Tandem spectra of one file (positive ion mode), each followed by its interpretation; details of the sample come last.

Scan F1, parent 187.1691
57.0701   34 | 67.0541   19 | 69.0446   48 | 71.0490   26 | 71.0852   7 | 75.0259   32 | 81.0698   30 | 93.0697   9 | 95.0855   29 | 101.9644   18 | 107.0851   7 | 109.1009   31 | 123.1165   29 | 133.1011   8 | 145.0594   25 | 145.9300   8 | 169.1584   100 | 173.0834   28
Fragment formulas: 169.1584 C11H21O+, 109.1009 C8H13+, 57.0701 C4H9+. C11H23O2+; most likely C11H22O2 as [M+H]+. No structure assigned. (p = 0.98). Retention 9.9 min.

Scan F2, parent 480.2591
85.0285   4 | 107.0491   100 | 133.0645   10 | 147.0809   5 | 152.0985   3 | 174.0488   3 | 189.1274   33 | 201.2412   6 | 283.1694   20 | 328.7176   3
Diagnostic: 107.0491 hydroxybenzyl. [M+NH4]+ of 2-[1,7-bis(4-hydroxyphenyl)heptan-3-yloxy]-6-(hydroxymethyl)oxane-3,4,5-triol (C25H34O8); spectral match. OCC1OC(OC(CCCCc2ccc(O)cc2)CCc2ccc(O)cc2)C(O)C(O)C1O A positional isomer or stereoisomer could give the same spectrum. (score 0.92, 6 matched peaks). Retention 9.8 min.

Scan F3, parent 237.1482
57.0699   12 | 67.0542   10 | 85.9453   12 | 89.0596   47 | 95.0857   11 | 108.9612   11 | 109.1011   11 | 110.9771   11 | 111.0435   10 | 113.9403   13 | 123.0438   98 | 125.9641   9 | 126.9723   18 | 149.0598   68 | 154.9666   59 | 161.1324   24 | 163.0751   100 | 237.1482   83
Assigned ions: 163.0751 C10H11O2+, 123.0438 C7H7O2+. The ion is C14H21O3+. (p = 0.98). Retention 10.2 min.

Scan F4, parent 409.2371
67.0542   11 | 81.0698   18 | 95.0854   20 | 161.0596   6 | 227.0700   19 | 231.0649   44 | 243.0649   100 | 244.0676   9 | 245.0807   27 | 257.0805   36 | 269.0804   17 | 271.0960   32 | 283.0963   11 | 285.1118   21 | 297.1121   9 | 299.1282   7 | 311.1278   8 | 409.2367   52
The ion is C26H33O4+. (p = 0.99). Retention 10.3 min.

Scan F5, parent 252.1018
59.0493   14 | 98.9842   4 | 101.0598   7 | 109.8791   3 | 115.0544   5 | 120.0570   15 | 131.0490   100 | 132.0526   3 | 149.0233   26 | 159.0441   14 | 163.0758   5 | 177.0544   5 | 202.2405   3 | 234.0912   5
Fragment formulas: 159.0441 C10H7O2+, 131.0490 C9H7O+, 115.0544 C9H7+, 59.0493 C3H7O+. Ion formula probably C16H14NO2+. (p = 0.78). Retention 9.8 min.

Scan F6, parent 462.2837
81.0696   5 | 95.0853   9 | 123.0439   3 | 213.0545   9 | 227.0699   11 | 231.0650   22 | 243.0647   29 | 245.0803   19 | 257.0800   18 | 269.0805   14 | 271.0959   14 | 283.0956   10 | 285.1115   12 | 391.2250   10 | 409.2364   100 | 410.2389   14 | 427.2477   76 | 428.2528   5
C26H40NO6+; most likely C26H36O6 as [M+NH4]+. No structure assigned. (p = 0.99). Retention 10.1 min.

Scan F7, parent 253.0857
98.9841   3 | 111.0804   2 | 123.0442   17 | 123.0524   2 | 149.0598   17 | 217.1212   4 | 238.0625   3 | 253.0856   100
Peaks explained: 149.0598 C9H9O2+, 123.0442 C7H7O2+. Ion formula probably C16H13O3+. (p = 0.81). Retention 10.1 min.

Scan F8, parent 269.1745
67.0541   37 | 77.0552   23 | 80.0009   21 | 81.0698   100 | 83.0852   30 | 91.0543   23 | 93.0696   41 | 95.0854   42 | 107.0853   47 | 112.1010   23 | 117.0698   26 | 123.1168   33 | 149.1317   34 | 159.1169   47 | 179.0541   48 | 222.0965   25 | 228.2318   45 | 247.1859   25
Fragment formulas: 159.1169 C12H15+, 81.0698 C6H9+. The ion is C15H25O4+. (p = 0.91). Retention 9.8 min.

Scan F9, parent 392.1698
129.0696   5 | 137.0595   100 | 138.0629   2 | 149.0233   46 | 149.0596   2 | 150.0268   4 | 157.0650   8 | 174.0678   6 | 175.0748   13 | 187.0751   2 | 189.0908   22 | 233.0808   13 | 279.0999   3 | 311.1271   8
[M+NH4]+ of C20H22O7. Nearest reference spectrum Nortrachelogenin, COc1cc(CC2COC(=O)C2(O)Cc2ccc(O)c(OC)c2)ccc1O; the fit is partial, so an isomer is as likely. Retention 9.8 min.

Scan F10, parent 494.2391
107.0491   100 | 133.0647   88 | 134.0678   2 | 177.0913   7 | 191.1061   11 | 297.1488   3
Putatively 1,7-bis(4-hydroxyphenyl)-5-[(2R,3R,4S,5S,6R)-3,4,5-trihydroxy-6-(hydroxymethyl)oxan-2-yl]oxyheptan-3-one (C25H32O9, [M+NH4]+): O=C(CCc1ccc(O)cc1)CC(CCc1ccc(O)cc1)OC1OC(CO)C(O)C(O)C1O Regioisomers cannot be ruled out by MS2. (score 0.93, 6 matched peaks). Retention 9.4 min.

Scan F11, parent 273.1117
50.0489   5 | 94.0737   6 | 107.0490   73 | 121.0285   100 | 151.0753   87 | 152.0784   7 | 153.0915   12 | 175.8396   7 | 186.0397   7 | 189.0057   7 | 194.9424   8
C16H17O4+; most likely C16H16O4 as [M+H]+. No structure assigned. Likely class: Stilbenes. (p = 0.98). Retention 9.3 min.

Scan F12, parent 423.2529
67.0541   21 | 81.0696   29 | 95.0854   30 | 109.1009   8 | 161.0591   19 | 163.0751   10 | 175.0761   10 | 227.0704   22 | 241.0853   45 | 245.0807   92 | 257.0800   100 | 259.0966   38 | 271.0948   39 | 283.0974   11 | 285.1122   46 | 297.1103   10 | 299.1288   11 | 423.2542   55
C27H35O4+; most likely C27H34O4 as [M+H]+. No structure assigned. (p = 0.98). Retention 10.0 min.

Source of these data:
Organisms in the study include: Aspergillaceae sp., Meruliaceae sp.
Acquired on: Q Exactive Plus
Study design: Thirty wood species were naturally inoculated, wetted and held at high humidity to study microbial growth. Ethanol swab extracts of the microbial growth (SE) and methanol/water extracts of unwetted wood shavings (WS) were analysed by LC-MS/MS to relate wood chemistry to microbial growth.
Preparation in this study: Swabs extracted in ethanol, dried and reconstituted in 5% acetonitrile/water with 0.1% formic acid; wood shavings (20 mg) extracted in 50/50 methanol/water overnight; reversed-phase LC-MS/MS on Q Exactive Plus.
Extract: ethanol swab extract
Method: reverse phase LC-MS/MS, Q Exactive Plus
Material: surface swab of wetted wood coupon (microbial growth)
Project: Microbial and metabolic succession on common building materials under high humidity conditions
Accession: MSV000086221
